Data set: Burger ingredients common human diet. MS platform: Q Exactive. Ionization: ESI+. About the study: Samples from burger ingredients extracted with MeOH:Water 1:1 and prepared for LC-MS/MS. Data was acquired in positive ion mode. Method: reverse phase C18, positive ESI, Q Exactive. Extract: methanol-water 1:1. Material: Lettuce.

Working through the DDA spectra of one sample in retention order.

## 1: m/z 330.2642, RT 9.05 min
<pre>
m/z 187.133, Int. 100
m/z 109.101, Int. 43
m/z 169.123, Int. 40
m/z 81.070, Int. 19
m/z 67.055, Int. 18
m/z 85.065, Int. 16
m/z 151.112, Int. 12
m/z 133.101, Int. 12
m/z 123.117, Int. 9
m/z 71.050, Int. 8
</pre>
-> C18H36NO4+; most likely C18H32O4 as [M+NH4]+. No structure assigned. Confidence 0.92.
Assigned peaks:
  187.133 = C10H19O3+
  169.123 = C10H17O2+
  151.112 = C10H15O+
  133.101 = C10H13+
  123.117 = C9H15+
  109.101 = C8H13+
  85.065 = C5H9O+
  81.070 = C6H9+
  71.050 = C4H7O+
  67.055 = C5H7+

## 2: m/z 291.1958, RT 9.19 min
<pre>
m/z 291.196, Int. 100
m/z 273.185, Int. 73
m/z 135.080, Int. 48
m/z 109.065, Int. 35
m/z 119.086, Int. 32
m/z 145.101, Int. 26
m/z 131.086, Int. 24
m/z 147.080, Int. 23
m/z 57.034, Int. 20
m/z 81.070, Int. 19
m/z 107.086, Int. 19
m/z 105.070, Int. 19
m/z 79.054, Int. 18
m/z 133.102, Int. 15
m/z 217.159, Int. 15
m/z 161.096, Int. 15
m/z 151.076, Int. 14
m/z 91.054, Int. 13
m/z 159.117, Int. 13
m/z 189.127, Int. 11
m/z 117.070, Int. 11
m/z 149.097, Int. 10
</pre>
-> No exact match. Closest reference: FA 18:2;O3 ([M+H-2H2O]+ 293.2111), shifted by -2.0157 (-H2). That gives C18H27O3+. The scaffold is a hypothesis.
Assigned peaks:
  291.196 = precursor
  273.185 = C18H25O2+ (loss of H2O)
  161.096 = C11H13O+
  159.117 = C12H15+
  149.097 = C10H13O+
  147.080 = C10H11O+
  145.101 = C11H13+
  135.080 = C9H11O+
  133.102 = C10H13+
  131.086 = C10H11+
  119.086 = C9H11+
  117.070 = C9H9+
  109.065 = C7H9O+
  107.086 = C8H11+
  105.070 = C8H9+
  91.054 = C7H7+
  81.070 = C6H9+
  79.054 = C6H7+

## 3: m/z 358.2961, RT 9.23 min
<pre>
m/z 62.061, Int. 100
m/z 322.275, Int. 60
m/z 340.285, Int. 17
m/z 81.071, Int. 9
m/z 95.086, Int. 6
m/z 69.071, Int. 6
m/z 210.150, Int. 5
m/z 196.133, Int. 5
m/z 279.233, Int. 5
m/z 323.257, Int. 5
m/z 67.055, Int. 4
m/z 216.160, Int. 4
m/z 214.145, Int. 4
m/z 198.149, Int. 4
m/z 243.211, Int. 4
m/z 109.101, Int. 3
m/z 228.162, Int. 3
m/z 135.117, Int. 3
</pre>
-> Composition C20H40NO4+; not identified further. Likely class: Organonitrogen compounds. Confidence 0.99.
Assigned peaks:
  340.285 = C20H38NO3+ (loss of H2O)
  322.275 = C20H36NO2+ (loss of 2 H2O)
  196.133 = C11H18NO2+
  95.086 = C7H11+
  81.071 = C6H9+
  69.071 = C5H9+
  62.061 = C2H8NO+
